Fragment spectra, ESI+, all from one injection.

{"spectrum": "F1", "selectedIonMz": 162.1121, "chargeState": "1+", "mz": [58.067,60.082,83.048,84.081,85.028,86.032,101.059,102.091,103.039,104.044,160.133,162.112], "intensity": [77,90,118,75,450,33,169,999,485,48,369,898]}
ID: Ion formula C7H16NO3+; adduct and structure open. Class: Organonitrogen compounds. It comes off at 17 s.
Annotated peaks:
- 60.082 C3H10N+
- 84.081 C5H10N+
- 85.028 C4H5O2+
- 101.059 C5H9O2+
- 102.091 C5H12NO+
- 103.039 C4H7O3+
- 162.112 C7H16NO3+ (precursor)

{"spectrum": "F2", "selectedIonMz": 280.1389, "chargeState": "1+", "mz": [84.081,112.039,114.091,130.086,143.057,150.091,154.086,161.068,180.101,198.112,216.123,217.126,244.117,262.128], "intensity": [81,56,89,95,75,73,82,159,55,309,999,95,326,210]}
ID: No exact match. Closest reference: a known compound, CC(C)(C)C(N)C(=O)OCC(=O)C(O)C(O)C(O)CO ([M+H]+ 294.1547), shifted by -14.0157 (-CH2). That gives C11H21NO7 ([M+H]+). The formula is firmer than the structure. It comes off at 18 s.
Annotated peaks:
- 84.081 C5H10N+
- 114.091 C6H12NO+
- 130.086 C6H12NO2+
- 150.091 C9H12NO+
- 154.086 C8H12NO2+
- 198.112 C10H16NO3+
- 216.123 C10H18NO4+
- 244.117 C11H18NO5+
- 262.128 C11H20NO6+

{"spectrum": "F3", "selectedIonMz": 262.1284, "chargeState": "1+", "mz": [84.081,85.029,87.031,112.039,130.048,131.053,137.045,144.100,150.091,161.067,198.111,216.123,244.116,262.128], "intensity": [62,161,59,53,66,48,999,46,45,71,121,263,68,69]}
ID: Ion formula C11H20NO6+; adduct and structure open. Another ion of the same compound would help confirm this. It comes off at 19 s.
Annotated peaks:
- 84.081 C5H10N+
- 85.029 C4H5O2+
- 112.039 C5H6NO2+
- 137.045 C4H9O5+
- 150.091 C9H12NO+
- 198.111 C10H16NO3+
- 216.123 C10H18NO4+

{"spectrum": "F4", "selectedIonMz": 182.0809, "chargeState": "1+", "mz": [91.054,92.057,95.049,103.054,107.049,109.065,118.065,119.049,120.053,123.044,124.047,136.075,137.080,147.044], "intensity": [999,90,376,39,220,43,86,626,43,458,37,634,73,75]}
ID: Tyrosine, C9H11NO3, [M+H]+, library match (level 2). SMILES NC(Cc1ccc(O)cc1)C(=O)O. (Carboxylic acids and derivatives). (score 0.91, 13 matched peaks). It comes off at 20 s.
Annotated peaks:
- 91.054 C7H7+ benzyl/tropylium
- 95.049 C6H7O+
- 103.054 C8H7+
- 107.049 C7H7O+ hydroxybenzyl
- 109.065 C7H9O+
- 118.065 C8H8N+
- 119.049 C8H7O+
- 123.044 C7H7O2+
- 136.075 C8H10NO+ tyrosine immonium
- 147.044 C9H7O2+

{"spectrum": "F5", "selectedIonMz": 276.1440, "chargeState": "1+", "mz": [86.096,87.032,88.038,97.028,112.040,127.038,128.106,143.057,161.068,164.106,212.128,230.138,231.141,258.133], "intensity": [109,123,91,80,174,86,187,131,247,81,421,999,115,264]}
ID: Ion formula C12H22NO6+; adduct and structure open. Class: Carboxylic acids and derivatives. It comes off at 23 s.
Annotated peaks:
- 86.096 C5H12N+
- 88.038 C3H6NO2+
- 97.028 C5H5O2+
- 112.040 C5H6NO2+
- 127.038 C6H7O3+
- 128.106 C7H14NO+
- 164.106 C10H14NO+
- 212.128 C11H18NO3+
- 230.138 C11H20NO4+
- 258.133 C12H20NO5+

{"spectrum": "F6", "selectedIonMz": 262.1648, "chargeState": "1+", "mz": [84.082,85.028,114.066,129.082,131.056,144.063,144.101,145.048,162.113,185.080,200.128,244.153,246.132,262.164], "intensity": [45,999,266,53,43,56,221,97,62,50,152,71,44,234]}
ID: [M+H]+ of CAR 5:0;O, C12H23NO5 (rule-based lipid annotation). The places of the oxygens and of any double bond are not determined. It comes off at 25 s.
Annotated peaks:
- 84.082 C5H10N+
- 85.028 C4H5O2+
- 162.113 C7H16NO3+
- 185.080 C9H13O4+
- 200.128 C10H18NO3+
- 244.153 C12H22NO4+
- 262.164 C12H24NO5+ (precursor)

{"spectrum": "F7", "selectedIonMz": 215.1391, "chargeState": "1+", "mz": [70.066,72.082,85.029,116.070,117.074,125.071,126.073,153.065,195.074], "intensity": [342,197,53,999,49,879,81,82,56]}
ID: Ion C10H19N2O3+, likely [M+H]+ of C10H18N2O3; structure open. Class: Carboxylic acids and derivatives. It comes off at 25 s.
Annotated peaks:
- 70.066 C4H8N+
- 85.029 C4H5O2+
- 116.070 C5H10NO2+
- 125.071 C6H9N2O+
- 153.065 C7H9N2O2+

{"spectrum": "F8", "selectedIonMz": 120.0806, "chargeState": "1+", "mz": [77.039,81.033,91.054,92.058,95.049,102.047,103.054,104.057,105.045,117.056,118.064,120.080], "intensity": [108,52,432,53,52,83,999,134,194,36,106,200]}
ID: Ion formula C8H10N+; adduct and structure open. It comes off at 30 s.
Annotated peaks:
- 77.039 C6H5+
- 91.054 C7H7+
- 103.054 C8H7+
- 120.080 C8H10N+ (precursor)

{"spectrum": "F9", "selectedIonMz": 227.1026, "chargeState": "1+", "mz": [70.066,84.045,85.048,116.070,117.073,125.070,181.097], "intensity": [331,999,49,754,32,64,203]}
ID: Level 2: PyroGlu-Pro | C10H14N2O4 | [M+H]+ | C1CC(C(=O)O)N(C(=O)C2CCC(=O)N2)C1. Class: Organic acids and derivatives / Carboxylic acids and derivatives. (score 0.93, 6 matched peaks). It comes off at 34 s.
Annotated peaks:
- 70.066 C4H8N+ pyrrolinium (proline/pyrrolidine immonium)
- 84.045 C4H6NO+
- 116.070 C5H10NO2+
- 125.070 C6H9N2O+
- 181.097 C9H13N2O2+

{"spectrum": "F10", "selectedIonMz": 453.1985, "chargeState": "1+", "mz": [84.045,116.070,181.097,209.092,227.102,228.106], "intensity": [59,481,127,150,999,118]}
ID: Ion formula C20H29N4O8+; adduct and structure open. It comes off at 34 s.
Annotated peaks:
- 84.045 C4H6NO+
- 116.070 C5H10NO2+
- 181.097 C9H13N2O2+
- 209.092 C10H13N2O3+
- 227.102 C10H15N2O4+

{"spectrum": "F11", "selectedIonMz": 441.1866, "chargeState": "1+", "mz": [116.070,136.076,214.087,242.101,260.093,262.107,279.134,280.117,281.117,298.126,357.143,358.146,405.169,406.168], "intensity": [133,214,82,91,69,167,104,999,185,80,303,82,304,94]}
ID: Ion C20H29N2O9+, likely [M+H]+ of C20H28N2O9; structure open. Class: Carboxylic acids and derivatives. It comes off at 36 s.
Annotated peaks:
- 116.070 C5H10NO2+
- 136.076 C8H10NO+
- 214.087 C13H12NO2+
- 242.101 C11H16NO5+
- 262.107 C14H16NO4+
- 279.134 C14H19N2O4+
- 280.117 C14H18NO5+
- 281.117 C18H17O3+
- 357.143 C19H21N2O5+
Chance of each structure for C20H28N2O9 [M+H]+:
- O=C(CNC(Cc1ccc(O)cc1)C(=O)N1CCCC1C(=O)O)C(O)C(O)C(O)CO (in silico), p=0.07
- O=C(O)C1CCCN1C(=O)C(Cc1ccc(O)cc1)NCC1(O)OC(CO)C(O)C1O (in silico), p=0.06
- not listed, p=0.87

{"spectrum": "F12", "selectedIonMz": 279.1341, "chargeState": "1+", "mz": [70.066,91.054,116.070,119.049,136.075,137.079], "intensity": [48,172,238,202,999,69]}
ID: Putatively tyrosyl-proline (C14H18N2O4, [M+H]+): NC(Cc1ccc(O)cc1)C(=O)N1CCCC1C(=O)O No standard was run, so an isomer is possible. (Organic acids and derivatives > Carboxylic acids and derivatives). It comes off at 41 s.
Annotated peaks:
- 70.066 C4H8N+ pyrrolinium (proline/pyrrolidine immonium)
- 91.054 C7H7+ benzyl/tropylium
- 116.070 C5H10NO2+
- 119.049 C8H7O+
- 136.075 C8H10NO+ tyrosine immonium

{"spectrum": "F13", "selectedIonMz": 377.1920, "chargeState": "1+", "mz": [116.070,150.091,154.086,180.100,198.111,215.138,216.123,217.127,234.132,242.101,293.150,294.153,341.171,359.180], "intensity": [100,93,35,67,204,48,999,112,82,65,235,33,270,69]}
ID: Ion C16H29N2O8+, likely [M+H]+ of C16H28N2O8; structure open. Class: Carboxylic acids and derivatives. It comes off at 41 s.
Annotated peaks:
- 116.070 C5H10NO2+
- 150.091 C9H12NO+
- 198.111 C10H16NO3+
- 215.138 C10H19N2O3+
- 216.123 C10H18NO4+
- 242.101 C11H16NO5+
- 293.150 C15H21N2O4+
- 341.171 C16H25N2O6+
- 359.180 C16H27N2O7+
Chance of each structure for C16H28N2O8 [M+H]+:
- CC(C)C(NCC(=O)C(O)C(O)C(O)CO)C(=O)N1CCCC1C(=O)O (in silico), p=0.14
- not listed, p=0.86

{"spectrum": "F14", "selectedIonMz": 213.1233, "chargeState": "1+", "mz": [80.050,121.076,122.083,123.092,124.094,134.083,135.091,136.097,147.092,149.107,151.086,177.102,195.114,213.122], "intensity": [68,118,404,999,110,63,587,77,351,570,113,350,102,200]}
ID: Ion C10H17N2O3+, likely [M+H]+ of C10H16N2O3; structure open. Class: Diazines. It comes off at 44 s.
Annotated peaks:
- 80.050 C5H6N+
- 121.076 C7H9N2+
- 122.083 C7H10N2+•
- 123.092 C7H11N2+
- 135.091 C8H11N2+
- 147.092 C9H11N2+
- 149.107 C9H13N2+
- 151.086 C8H11N2O+
- 177.102 C10H13N2O+
- 213.122 C10H17N2O3+ (precursor)
Chance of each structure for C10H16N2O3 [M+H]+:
- 4-(5,6-dimethylpyrazin-2-yl)butane-1,2,3-triol, Cc1ncc(CC(O)C(O)CO)nc1C, p=0.13
- Cc1cnc(C)c(CC(O)C(O)CO)n1 (in silico), p=0.06
- Cc1cnc(CC(O)C(O)CO)c(C)n1 (in silico), p=0.03
- not listed, p=0.78

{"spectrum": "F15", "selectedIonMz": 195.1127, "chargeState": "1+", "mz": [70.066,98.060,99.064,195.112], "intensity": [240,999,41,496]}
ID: Ion formula C10H15N2O2+; adduct and structure open. It comes off at 52 s.
Annotated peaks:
- 70.066 C4H8N+
- 98.060 C5H8NO+
- 195.112 C10H15N2O2+ (precursor)

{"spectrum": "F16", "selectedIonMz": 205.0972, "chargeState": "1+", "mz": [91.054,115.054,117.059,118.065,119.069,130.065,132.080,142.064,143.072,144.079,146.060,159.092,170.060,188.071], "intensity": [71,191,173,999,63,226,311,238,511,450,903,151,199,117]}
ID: C11H12N2O2, seen as [M+H]+. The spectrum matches Tryptophan, NC(Cc1c[nH]c2ccccc12)C(=O)O (MSI level 2). No standard was run, so an isomer is possible. Compound class: Indoles and derivatives. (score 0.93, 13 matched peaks). It comes off at 55 s.
Annotated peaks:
- 91.054 C7H7+
- 115.054 C9H7+
- 118.065 C8H8N+
- 130.065 C9H8N+ indolylmethyl (quinolinium)
- 132.080 C9H10N+
- 142.064 C10H8N+
- 143.072 C10H9N+•
- 146.060 C9H8NO+
- 159.092 C10H11N2+ tryptophan immonium
- 170.060 C11H8NO+
- 188.071 C11H10NO2+

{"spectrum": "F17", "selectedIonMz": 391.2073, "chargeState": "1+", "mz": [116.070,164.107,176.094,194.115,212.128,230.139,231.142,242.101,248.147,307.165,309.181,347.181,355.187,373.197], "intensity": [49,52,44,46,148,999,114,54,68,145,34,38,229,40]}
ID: Ion C17H31N2O8+, likely [M+H]+ of C17H30N2O8; structure open. It comes off at 60 s.
Annotated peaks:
- 116.070 C5H10NO2+
- 164.107 C10H14NO+
- 212.128 C11H18NO3+
- 230.139 C11H20NO4+
- 242.101 C11H16NO5+
- 307.165 C16H23N2O4+
- 355.187 C17H27N2O6+
- 373.197 C17H29N2O7+
Chance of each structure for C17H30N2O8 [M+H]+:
- CC(C)CC(NCC(=O)C(O)C(O)C(O)CO)C(=O)N1CCCC1C(=O)O (in silico), p=0.17
- CCC(C)C(NCC(=O)C(O)C(O)C(O)CO)C(=O)N1CCCC1C(=O)O (in silico), p=0.03
- not listed, p=0.80

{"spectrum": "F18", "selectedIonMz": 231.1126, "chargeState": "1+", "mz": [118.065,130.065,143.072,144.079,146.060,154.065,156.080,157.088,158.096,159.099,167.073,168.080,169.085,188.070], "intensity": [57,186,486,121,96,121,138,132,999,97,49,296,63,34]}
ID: Neutral formula C13H14N2O2 ([M+H]+); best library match Tetrahydroharman-3-carboxylic acid, SMILES CC1NC(C(=O)O)Cc2c1[nH]c1ccccc21. (Alkaloids and derivatives / Harmala alkaloids). It comes off at 113 s.
Annotated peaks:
- 118.065 C8H8N+
- 130.065 C9H8N+ indolylmethyl (quinolinium)
- 143.072 C10H9N+•
- 146.060 C9H8NO+
- 154.065 C11H8N+
- 156.080 C11H10N+
- 157.088 C11H11N+•
- 158.096 C11H12N+
- 168.080 C12H10N+
- 188.070 C11H10NO2+

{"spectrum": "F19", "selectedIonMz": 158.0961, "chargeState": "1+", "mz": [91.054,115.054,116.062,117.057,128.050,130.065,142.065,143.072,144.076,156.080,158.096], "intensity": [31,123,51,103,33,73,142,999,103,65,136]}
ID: Ion formula C11H12N+; adduct and structure open. May be an in-source fragment. Co-elutes with F18, which gives this ion as a fragment: possibly formed in the source. It comes off at 113 s.
Annotated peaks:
- 115.054 C9H7+
- 117.057 C8H7N+•
- 130.065 C9H8N+
- 142.065 C10H8N+
- 143.072 C10H9N+•
- 158.096 C11H12N+ (precursor)

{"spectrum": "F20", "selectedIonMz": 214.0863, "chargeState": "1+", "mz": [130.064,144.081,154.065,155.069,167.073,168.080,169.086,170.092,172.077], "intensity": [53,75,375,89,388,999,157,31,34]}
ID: Ion C13H12NO2+, likely [M+H]+ of C13H11NO2; structure open. It comes off at 113 s.
Annotated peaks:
- 144.081 C10H10N+
- 154.065 C11H8N+
- 167.073 C12H9N+•
- 168.080 C12H10N+
Chance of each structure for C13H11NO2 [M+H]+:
- 5-(1H-indol-3-yl)penta-2,4-dienoic acid, O=C(O)C=CC=Cc1c[nH]c2ccccc12, p=0.06
- 2-(3H-pyrrolo[1,2-a]indol-3-yl)acetic acid, O=C(O)CC1C=Cn2c1cc1ccccc12, p=0.05
- not listed, p=0.89

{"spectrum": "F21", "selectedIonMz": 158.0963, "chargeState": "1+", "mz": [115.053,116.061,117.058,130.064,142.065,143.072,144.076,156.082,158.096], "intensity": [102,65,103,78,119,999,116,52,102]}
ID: Ion formula C11H12N+; adduct and structure open. May be an in-source fragment. It comes off at 157 s.
Annotated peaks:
- 115.053 C9H7+
- 117.058 C8H7N+•
- 130.064 C9H8N+
- 142.065 C10H8N+
- 143.072 C10H9N+•
- 158.096 C11H12N+ (precursor)

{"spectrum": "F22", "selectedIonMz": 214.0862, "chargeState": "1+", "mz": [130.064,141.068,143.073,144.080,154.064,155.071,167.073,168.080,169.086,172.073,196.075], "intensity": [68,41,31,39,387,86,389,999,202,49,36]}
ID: Ion C13H12NO2+, likely [M+H]+ of C13H11NO2; structure open. It comes off at 157 s.
Annotated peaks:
- 154.064 C11H8N+
- 167.073 C12H9N+•
- 168.080 C12H10N+

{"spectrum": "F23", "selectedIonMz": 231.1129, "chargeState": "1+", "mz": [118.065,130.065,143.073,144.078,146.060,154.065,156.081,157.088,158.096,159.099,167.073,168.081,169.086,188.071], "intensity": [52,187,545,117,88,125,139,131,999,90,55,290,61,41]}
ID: C13H14N2O2, seen as [M+H]+. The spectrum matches Tetrahydroharman-3-carboxylic acid, CC1NC(C(=O)O)Cc2c1[nH]c1ccccc21 (MSI level 2). Isomers are not excluded. It comes off at 158 s.
Annotated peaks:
- 118.065 C8H8N+
- 130.065 C9H8N+ indolylmethyl (quinolinium)
- 143.073 C10H9N+•
- 146.060 C9H8NO+
- 154.065 C11H8N+
- 156.081 C11H10N+
- 157.088 C11H11N+•
- 158.096 C11H12N+
- 168.081 C12H10N+
- 188.071 C11H10NO2+

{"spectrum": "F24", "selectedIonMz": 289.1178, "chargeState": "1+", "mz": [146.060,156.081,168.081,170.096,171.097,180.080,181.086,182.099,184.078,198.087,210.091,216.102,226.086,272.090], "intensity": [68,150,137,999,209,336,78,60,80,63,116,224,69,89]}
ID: Ion C15H17N2O4+, likely [M+H]+ of C15H16N2O4; structure open. It comes off at 163 s.
Annotated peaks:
- 146.060 C9H8NO+
- 156.081 C11H10N+
- 168.081 C12H10N+
- 170.096 C12H12N+
- 180.080 C13H10N+
- 210.091 C14H12NO+
- 216.102 C13H14NO2+
- 226.086 C14H12NO2+
Chance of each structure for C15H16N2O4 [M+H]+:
- O=C(O)CCC1NC(C(=O)O)Cc2c1[nH]c1ccccc21, p=0.49
- O=C(O)CCC1(C(=O)O)NCCc2c1[nH]c1ccccc21, p=0.09
- not listed, p=0.42

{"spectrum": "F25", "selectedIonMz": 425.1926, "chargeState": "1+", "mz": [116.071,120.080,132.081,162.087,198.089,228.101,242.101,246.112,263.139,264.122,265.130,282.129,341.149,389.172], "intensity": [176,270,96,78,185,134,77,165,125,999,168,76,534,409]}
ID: Ion C20H29N2O8+, likely [M+H]+ of C20H28N2O8; structure open. Class: Carboxylic acids and derivatives. It comes off at 186 s.
Annotated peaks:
- 116.071 C5H10NO2+
- 120.080 C8H10N+
- 132.081 C9H10N+
- 198.089 C10H14O4+•
- 228.101 C14H14NO2+
- 242.101 C11H16NO5+
- 246.112 C14H16NO3+
- 263.139 C14H19N2O3+
- 264.122 C14H18NO4+
- 265.130 C14H19NO4+•
- 341.149 C19H21N2O4+
Chance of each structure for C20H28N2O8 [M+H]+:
- O=C(CNC(Cc1ccccc1)C(=O)N1CCCC1C(=O)O)C(O)C(O)C(O)CO (in silico), p=0.19
- O=C(O)C1CCCN1C(=O)C(Cc1ccccc1)NCC1(O)OC(CO)C(O)C1O (in silico), p=0.04
- not listed, p=0.77

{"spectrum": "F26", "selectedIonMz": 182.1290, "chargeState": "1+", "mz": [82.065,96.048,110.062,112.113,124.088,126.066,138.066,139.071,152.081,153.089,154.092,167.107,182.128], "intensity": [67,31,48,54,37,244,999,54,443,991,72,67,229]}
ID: Ion C9H16N3O+, likely [M+H]+ of C9H15N3O; structure open. It comes off at 189 s.
Annotated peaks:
- 82.065 C5H8N+
- 126.066 C5H8N3O+
- 138.066 C6H8N3O+
- 152.081 C7H10N3O+
- 153.089 C7H11N3O+•
- 182.128 C9H16N3O+ (precursor)

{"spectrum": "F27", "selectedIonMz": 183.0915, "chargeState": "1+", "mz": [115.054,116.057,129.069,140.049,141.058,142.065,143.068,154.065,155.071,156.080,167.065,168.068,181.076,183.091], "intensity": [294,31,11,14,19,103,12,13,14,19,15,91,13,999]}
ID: Ion formula C12H11N2+; adduct and structure open. Class: Harmala alkaloids. It comes off at 202 s.
Annotated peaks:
- 115.054 C9H7+
- 140.049 C10H6N+
- 142.065 C10H8N+
- 154.065 C11H8N+
- 156.080 C11H10N+
- 168.068 C11H8N2+•
- 183.091 C12H11N2+ (precursor)

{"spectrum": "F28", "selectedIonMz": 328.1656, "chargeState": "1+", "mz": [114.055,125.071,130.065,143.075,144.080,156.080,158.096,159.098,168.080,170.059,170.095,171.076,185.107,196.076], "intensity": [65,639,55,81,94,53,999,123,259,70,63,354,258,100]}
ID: Ion C18H22N3O3+, likely [M+H]+ of C18H21N3O3; structure open. It comes off at 216 s.
Annotated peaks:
- 114.055 C5H8NO2+
- 125.071 C6H9N2O+
- 130.065 C9H8N+
- 144.080 C10H10N+
- 156.080 C11H10N+
- 158.096 C11H12N+
- 168.080 C12H10N+
- 170.059 C11H8NO+
- 171.076 C7H11N2O3+
- 185.107 C12H13N2+
- 196.076 C13H10NO+
Chance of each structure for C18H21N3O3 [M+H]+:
- CC1NC(C(=O)N2CCCC2C(=O)O)Cc2c1[nH]c1ccccc21 (in silico), p=0.17
- not listed, p=0.83

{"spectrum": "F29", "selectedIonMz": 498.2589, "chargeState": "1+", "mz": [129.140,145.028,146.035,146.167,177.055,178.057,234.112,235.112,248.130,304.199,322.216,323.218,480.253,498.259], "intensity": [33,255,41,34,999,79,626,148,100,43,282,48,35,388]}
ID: Neutral formula C27H35N3O6 ([M+H]+); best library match Di-feruloyl-spermidine, SMILES COc1cc(C=CC(=O)NCCCCNCCCNC(=O)C=Cc2ccc(O)c(OC)c2)ccc1O. Belongs to Benzenoids / Phenols. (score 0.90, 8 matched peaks). It comes off at 237 s.
Annotated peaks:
- 145.028 C9H5O2+
- 177.055 C10H9O3+ feruloyl acylium
- 234.112 C13H16NO3+
- 322.216 C22H28NO+
- 498.259 C27H36N3O6+ (precursor)

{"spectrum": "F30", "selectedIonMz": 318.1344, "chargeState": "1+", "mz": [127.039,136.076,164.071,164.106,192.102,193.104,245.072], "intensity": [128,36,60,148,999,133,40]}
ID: Ion C17H20NO5+, likely [M+H]+ of C17H19NO5; structure open. It comes off at 242 s.
Annotated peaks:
- 127.039 C6H7O3+
- 164.071 C9H10NO2+
- 164.106 C10H14NO+
- 192.102 C11H14NO2+

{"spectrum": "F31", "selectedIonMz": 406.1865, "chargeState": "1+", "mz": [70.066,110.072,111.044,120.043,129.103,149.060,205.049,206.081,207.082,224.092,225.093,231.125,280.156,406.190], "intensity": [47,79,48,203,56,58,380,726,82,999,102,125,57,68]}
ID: Ion formula C21H28NO7+; adduct and structure open. It comes off at 252 s.
Annotated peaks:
- 111.044 C6H7O2+
- 120.043 C7H6NO+
- 149.060 C9H9O2+
- 205.049 C11H9O4+
- 206.081 C11H12NO3+
- 224.092 C11H14NO4+
- 231.125 C14H17NO2+•

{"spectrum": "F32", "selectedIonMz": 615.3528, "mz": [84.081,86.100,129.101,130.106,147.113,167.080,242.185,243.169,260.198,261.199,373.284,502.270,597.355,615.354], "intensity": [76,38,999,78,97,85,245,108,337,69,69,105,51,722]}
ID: Not annotated. It comes off at 257 s.

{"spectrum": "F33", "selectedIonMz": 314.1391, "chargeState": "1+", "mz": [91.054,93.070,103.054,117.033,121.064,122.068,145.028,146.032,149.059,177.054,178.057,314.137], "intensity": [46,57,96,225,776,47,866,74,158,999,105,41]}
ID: [M+H]+ of feruloyltyramine (C18H19NO4); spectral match. COc1cc(C=CC(=O)NCCc2ccc(O)cc2)ccc1O. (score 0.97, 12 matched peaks). It comes off at 266 s.
Annotated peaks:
- 91.054 C7H7+ benzyl/tropylium
- 93.070 C7H9+
- 103.054 C8H7+
- 117.033 C8H5O+
- 121.064 C8H9O+
- 145.028 C9H5O2+
- 149.059 C9H9O2+
- 177.054 C10H9O3+ feruloyl acylium
- 314.137 C18H20NO4+ (precursor)

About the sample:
Source given for the study: food metagenome
Instrument: maXis
Preparation in this study: Standard ethanol extraction of food; C18 reversed-phase UHPLC; Bruker maXis Impact qTOF, positive polarity LC-MS/MS.
Method: C18 UHPLC, positive mode, maXis Impact
Extract: ethanol
Material: Stehly Buffalo Jerkey (Black pepper)
Title: GFOP - Food - plate25 complex mixed
Tags: GFOP, Food, complex
